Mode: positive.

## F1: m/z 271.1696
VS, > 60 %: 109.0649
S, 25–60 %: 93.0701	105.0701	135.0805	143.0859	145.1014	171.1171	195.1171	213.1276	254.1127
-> Composition C18H23O2+; not identified further. Elutes at 4.7 min.

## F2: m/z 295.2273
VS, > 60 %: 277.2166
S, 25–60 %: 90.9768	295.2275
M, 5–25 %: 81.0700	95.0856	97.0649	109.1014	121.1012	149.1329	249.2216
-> Likely formula C18H30O3 ([M+H]+, ion C18H31O3+). Elutes at 4.8 min.
Structure candidates for C18H30O3 [M+H]+, most likely first: 13-(3-oxocyclopenten-1-yl)tridecanoic acid, O=C(O)CCCCCCCCCCCCC1=CC(=O)CC1: 0.08; CCCCCC1=C(CCCCCCCC(=O)O)CCC1=O (in silico): 0.04; 8-((1R,5S)-2-oxo-5-pentylcyclopent-3-en-1-yl)octanoic acid, CCCCCC1C=CC(=O)C1CCCCCCCC(=O)O: 0.04; something else: 0.84

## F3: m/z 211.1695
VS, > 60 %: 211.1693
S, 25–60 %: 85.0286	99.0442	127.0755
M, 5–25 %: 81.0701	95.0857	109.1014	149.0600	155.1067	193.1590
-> Likely formula C13H22O2 ([M+H]+, ion C13H23O2+). Elutes at 4.8 min.

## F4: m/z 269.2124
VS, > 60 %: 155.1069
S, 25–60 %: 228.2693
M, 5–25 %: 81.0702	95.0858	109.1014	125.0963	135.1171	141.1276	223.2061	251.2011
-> Composition C16H29O3+; not identified further. Elutes at 4.9 min.

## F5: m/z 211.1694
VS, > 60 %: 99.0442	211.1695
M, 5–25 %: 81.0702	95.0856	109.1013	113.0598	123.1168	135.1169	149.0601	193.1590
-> Likely formula C13H22O2 ([M+H]+, ion C13H23O2+). Elutes at 4.9 min.

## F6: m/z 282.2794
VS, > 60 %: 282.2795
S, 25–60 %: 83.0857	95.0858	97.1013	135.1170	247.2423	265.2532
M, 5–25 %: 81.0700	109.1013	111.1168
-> Composition C18H36NO+; not identified further. Likely class: Fatty Acyls. Elutes at 5.1 min.

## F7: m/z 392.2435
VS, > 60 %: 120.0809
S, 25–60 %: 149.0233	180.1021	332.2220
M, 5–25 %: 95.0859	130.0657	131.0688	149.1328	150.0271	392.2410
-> Likely formula C22H33NO5 ([M+H]+, ion C22H34NO5+). Likely class: Carboxylic acids and derivatives. Elutes at 5.1 min.

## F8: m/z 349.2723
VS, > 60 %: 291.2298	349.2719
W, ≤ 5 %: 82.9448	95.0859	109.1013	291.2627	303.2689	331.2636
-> Not annotated. Elutes at 5.2 min.

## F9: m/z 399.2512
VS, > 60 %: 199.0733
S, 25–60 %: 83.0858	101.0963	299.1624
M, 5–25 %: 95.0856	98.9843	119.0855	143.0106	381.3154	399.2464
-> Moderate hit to Tri(butoxyethyl)phosphate, CCCCOCCOP(=O)(OCCOCCCC)OCCOCCCC; C18H39O7P as [M+H]+. The formula is firmer than the structure. Class: Organic acids and derivatives / Organic phosphoric acids and derivatives. Elutes at 5.3 min.

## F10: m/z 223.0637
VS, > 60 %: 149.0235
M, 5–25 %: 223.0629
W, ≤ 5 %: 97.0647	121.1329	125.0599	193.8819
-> Unassigned. Elutes at 5.4 min.

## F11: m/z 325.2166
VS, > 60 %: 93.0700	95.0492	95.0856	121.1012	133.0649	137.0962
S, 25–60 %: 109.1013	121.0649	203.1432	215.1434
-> Composition C22H29O2+; not identified further. Elutes at 5.5 min.

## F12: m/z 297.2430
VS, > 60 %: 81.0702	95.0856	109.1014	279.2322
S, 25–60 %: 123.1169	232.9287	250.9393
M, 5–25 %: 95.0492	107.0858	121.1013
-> Composition C18H33O3+; not identified further. Elutes at 5.5 min.

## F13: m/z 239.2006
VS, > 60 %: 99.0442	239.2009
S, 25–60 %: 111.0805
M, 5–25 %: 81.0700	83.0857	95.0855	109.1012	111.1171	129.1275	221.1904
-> Composition C15H27O2+; not identified further. Elutes at 5.5 min.

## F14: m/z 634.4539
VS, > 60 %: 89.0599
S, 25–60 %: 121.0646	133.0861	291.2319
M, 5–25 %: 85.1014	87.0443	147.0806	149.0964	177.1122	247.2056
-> [M+NH4]+ of C33H60O10. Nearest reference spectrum Nonoxynol-9, CCCCCCCCCc1ccc(OCCOCCOCCOCCOCCOCCOCCOCCOCCO)cc1; the fit is partial, so an isomer is as likely. Compound class: Benzenoids / Phenol ethers. Elutes at 5.6 min.

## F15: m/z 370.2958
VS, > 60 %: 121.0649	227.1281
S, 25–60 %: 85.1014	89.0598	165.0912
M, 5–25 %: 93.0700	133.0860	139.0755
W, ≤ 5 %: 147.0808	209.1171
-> Likely formula C21H36O4 ([M+NH4]+, ion C21H40NO4+). Likely class: Phenol ethers. Elutes at 5.6 min.
Structure candidates for C21H36O4 [M+NH4]+, most likely first: CCCCCCC(C)(C)c1ccc(OCCOCCOCCO)cc1: 0.29; something else: 0.71

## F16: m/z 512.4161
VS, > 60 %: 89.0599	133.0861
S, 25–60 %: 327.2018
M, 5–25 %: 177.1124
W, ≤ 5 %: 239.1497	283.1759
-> Likely formula C26H54O8 ([M+NH4]+, ion C26H58NO8+). Likely class: Organooxygen compounds. Elutes at 5.6 min.
Structure candidates for C26H54O8 [M+NH4]+, most likely first: Dodecylheptaglycol, CCCCCCCCCCCCOCCOCCOCCOCCOCCOCCOCCO: 0.30; CCCCCCCCCCC(C)OCCOCCOCCOCCOCCOCCOCCO (in silico): 0.05; something else: 0.65

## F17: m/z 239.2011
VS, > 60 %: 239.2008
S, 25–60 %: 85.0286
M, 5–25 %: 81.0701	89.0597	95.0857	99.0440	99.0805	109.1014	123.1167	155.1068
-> Composition C15H27O2+; not identified further. Elutes at 5.6 min.

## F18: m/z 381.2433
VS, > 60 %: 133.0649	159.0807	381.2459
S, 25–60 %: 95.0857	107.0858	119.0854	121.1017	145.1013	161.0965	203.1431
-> No confident match or formula. Elutes at 5.7 min.

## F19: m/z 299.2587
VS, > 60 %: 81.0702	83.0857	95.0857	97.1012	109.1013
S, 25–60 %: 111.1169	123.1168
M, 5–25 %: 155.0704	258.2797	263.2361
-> Composition C18H35O3+; not identified further. Elutes at 5.7 min.

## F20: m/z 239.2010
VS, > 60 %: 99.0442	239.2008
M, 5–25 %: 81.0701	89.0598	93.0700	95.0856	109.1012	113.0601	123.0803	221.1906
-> Composition C15H27O2+; not identified further. Elutes at 5.7 min.

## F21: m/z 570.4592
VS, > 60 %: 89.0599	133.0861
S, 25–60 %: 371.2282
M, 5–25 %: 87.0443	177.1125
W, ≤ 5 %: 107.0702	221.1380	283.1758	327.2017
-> Likely formula C29H60O9 ([M+NH4]+, ion C29H64NO9+). Likely class: Organooxygen compounds. Elutes at 6.0 min.
Structure candidates for C29H60O9 [M+NH4]+, most likely first: CCCCCCCCCCCC(C)OCCOCCOCCOCCOCCOCCOCCOCCO: 0.26; CCCCCCCCCCCCCOCCOCCOCCOCCOCCOCCOCCOCCO: 0.14; CCCCCCCCCCC(CC)OCCOCCOCCOCCOCCOCCOCCOCCO (in silico): 0.04; CCCCCCC(CCCCCC)OCCOCCOCCOCCOCCOCCOCCOCCO (in silico): 0.03; something else: 0.53

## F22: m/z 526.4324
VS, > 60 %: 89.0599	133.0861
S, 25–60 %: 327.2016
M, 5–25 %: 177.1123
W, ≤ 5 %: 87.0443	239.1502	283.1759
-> Likely formula C27H56O8 ([M+NH4]+, ion C27H60NO8+). Elutes at 6.1 min.
Structure candidates for C27H56O8 [M+NH4]+, most likely first: CCCCCCCCCCCCCOCCOCCOCCOCCOCCOCCOCCO: 0.19; CCCCCCCCCCCC(C)OCCOCCOCCOCCOCCOCCOCCO (in silico): 0.10; something else: 0.71

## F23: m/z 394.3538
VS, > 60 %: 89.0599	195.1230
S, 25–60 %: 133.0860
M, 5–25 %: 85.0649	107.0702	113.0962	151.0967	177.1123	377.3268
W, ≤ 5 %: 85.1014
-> Likely formula C21H44O5 ([M+NH4]+, ion C21H48NO5+). Likely class: Organooxygen compounds. Elutes at 6.2 min.
Structure candidates for C21H44O5 [M+NH4]+, most likely first: 2-[2-[2-(2-tridecoxyethoxy)ethoxy]ethoxy]ethanol, CCCCCCCCCCCCCOCCOCCOCCOCCO: 0.13; 2-[2-[2-(2-tridecan-7-yloxyethoxy)ethoxy]ethoxy]ethanol, CCCCCCC(CCCCCC)OCCOCCOCCOCCO: 0.06; CCCCCCCCCCCC(C)OCCOCCOCCOCCO (in silico): 0.04; something else: 0.77

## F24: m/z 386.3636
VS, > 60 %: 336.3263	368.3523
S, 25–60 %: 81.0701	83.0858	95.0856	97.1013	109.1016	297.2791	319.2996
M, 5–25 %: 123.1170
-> Likely formula C23H47NO3 ([M+H]+, ion C23H48NO3+). Likely class: Fatty Acyls. Elutes at 6.3 min.

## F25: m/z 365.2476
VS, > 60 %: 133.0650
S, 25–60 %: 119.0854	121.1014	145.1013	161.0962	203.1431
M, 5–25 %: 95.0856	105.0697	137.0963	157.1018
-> Likely formula C25H32O2 ([M+H]+, ion C25H33O2+). Likely class: Prenol lipids. Elutes at 6.6 min.
Structure candidates for C25H32O2 [M+H]+, most likely first: CC(C=O)=CC=CC=C(C)C=CC=C(C)C=CC1=C(C)C(=O)CCC1(C)C (in silico): 0.09; CC(C=CC1=C(O)CCCC1(C)C)=CC=CC(C)=Cc1ccc(O)c(C)c1: 0.04; something else: 0.87

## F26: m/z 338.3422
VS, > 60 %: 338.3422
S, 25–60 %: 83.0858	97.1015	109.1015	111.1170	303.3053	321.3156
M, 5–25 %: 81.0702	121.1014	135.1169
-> Composition C22H44NO+; not identified further. Likely class: Fatty Acyls. Elutes at 6.6 min.

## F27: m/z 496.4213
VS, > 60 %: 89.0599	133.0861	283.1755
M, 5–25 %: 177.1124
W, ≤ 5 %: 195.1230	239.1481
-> Likely formula C26H54O7 ([M+NH4]+, ion C26H58NO7+). Likely class: Organooxygen compounds. Elutes at 6.7 min.
Structure candidates for C26H54O7 [M+NH4]+, most likely first: 3,6,9,12,15,18-Hexaoxadotriacontan-1-ol, CCCCCCCCCCCCCCOCCOCCOCCOCCOCCOCCO: 0.30; CCCCCCCCCCCCC(C)OCCOCCOCCOCCOCCOCCO (in silico): 0.07; something else: 0.63

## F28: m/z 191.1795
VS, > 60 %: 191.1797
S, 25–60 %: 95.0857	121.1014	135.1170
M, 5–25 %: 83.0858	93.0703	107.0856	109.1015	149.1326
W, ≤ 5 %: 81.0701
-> Composition C14H23+; not identified further. Elutes at 6.7 min.

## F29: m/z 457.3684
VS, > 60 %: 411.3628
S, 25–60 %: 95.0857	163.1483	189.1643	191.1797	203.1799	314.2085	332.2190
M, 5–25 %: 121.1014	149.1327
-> Likely formula C30H48O3 ([M+H]+, ion C30H49O3+). Likely class: Prenol lipids. Elutes at 6.7 min.
Structure candidates for C30H48O3 [M+H]+, most likely first: Ursolic acid, CC1CCC2(C(=O)O)CCC3(C)C(=CCC4C5(C)CCC(O)C(C)(C)C5CCC43C)C2C1C: 0.14; CC(C)C1CCC2(C(=O)O)CCC3(C)C(CCC4C5(C)CCC(=O)C(C)(C)C5CCC43C)C12: 0.11; Oleanolic acid, CC1(C)CCC2(C(=O)O)CCC3(C)C(=CCC4C5(C)CCC(O)C(C)(C)C5CCC43C)C2C1: 0.08; Bacosine, C=C(C)C1CCC2(C)CCC3(C(=O)O)C(CCC4C5(C)CCC(O)C(C)(C)C5CCC43C)C12: 0.04; 28-oxoallobetulin, CC1(C)CCC23CCC4(C)C(CCC5C6(C)CCC(O)C(C)(C)C6CCC54C)C2C1OC3=O: 0.04; something else: 0.59

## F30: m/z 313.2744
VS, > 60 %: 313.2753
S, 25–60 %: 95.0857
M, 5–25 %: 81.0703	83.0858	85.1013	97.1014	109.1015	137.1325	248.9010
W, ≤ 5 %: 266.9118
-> Composition C19H37O3+; not identified further. Elutes at 6.7 min.

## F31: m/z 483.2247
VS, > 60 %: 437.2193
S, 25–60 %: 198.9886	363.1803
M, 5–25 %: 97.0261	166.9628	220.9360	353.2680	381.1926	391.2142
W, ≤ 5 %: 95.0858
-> Unassigned. Elutes at 6.7 min.

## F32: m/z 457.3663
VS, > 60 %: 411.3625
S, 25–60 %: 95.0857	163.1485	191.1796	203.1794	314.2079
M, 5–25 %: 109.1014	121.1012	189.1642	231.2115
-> Likely formula C30H48O3 ([M+H]+, ion C30H49O3+). Likely class: Prenol lipids. Elutes at 6.8 min.
Structure candidates for C30H48O3 [M+H]+, most likely first: Oleanolic acid, CC1(C)CCC2(C(=O)O)CCC3(C)C(=CCC4C5(C)CCC(O)C(C)(C)C5CCC43C)C2C1: 0.30; Ursolic acid, CC1CCC2(C(=O)O)CCC3(C)C(=CCC4C5(C)CCC(O)C(C)(C)C5CCC43C)C2C1C: 0.15; CC(C)=C1CCC2(C(=O)O)CCC3(C)C(CCC4C5(C)CCC(O)C(C)(C)C5CCC43C)C12: 0.08; 28-oxoallobetulin, CC1(C)CCC23CCC4(C)C(CCC5C6(C)CCC(O)C(C)(C)C6CCC54C)C2C1OC3=O: 0.04; Maprounic acid, CC1(C)CCC2(C(=O)O)CC=C3C(C)(CCC4C3(C)CCC3C(C)(C)C(O)CCC43C)C2C1: 0.03; something else: 0.40

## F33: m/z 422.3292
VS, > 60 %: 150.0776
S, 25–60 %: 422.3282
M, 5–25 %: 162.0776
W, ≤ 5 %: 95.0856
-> Composition C26H40N5+; not identified further. Elutes at 6.8 min.
Structure candidates for C26H40N5 [M]+, most likely first: agelasine D, C=C1CCC2C(C)(C)CCCC2(C)C1CCC(C)=CCn1c[n+](C)c2ncnc(N)c21: 0.04; CC(=CCn1c[n+](C)c2ncnc(N)c21)CCC1(C)C(C)CCC2(C)C(C)C=CCC21: 0.03; CC(=CCn1c[n+](C)c2c(N)ncnc21)CCC1(C)C(C)CCC2(C)C(C)=CCCC21: 0.03; something else: 0.90

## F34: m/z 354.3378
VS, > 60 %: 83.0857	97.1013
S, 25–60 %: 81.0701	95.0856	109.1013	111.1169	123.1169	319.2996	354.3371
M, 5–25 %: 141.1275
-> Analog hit: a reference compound | NCCCCCCCCCCCCCCCC(=O)C1CCCCC1 | [M+H]+ | delta +15.9949 | +O. That gives C22H43NO2 ([M+H]+). Treat the relationship as a lead only. Elutes at 6.9 min.

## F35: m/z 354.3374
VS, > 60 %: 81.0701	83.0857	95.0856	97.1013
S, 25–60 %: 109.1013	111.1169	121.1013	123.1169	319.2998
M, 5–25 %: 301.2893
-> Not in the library, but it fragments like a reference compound (NCCCCCCCCCCCCCCCC(=O)C1CCCCC1) offset by +15.9949 = +O. That gives C22H43NO2 ([M+H]+). Treat the relationship as a lead only. Elutes at 7.1 min.

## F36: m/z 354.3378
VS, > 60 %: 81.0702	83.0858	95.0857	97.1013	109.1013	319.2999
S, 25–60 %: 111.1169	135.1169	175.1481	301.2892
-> Composition C22H44NO2+; not identified further. Elutes at 7.1 min.

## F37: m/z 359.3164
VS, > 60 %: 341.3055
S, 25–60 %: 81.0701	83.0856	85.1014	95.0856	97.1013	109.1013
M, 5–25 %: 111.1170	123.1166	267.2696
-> C21H42O4, [M+H]+: MG 18:0 or an isomer (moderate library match). Elutes at 7.7 min.

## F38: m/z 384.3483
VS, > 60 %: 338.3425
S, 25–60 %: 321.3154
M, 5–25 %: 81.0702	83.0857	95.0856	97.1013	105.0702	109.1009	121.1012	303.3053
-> Likely formula C23H45NO3 ([M+H]+, ion C23H46NO3+). Elutes at 7.9 min.
Structure candidates for C23H45NO3 [M+H]+, most likely first: 23-amino-23-oxotricosanoic acid, NC(=O)CCCCCCCCCCCCCCCCCCCCCC(=O)O: 0.14; something else: 0.86

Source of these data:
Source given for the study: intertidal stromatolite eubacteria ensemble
MS platform: Q Exactive
Preparation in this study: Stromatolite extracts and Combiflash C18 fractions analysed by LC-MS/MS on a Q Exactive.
Run details: setting: intertidal pool
Study: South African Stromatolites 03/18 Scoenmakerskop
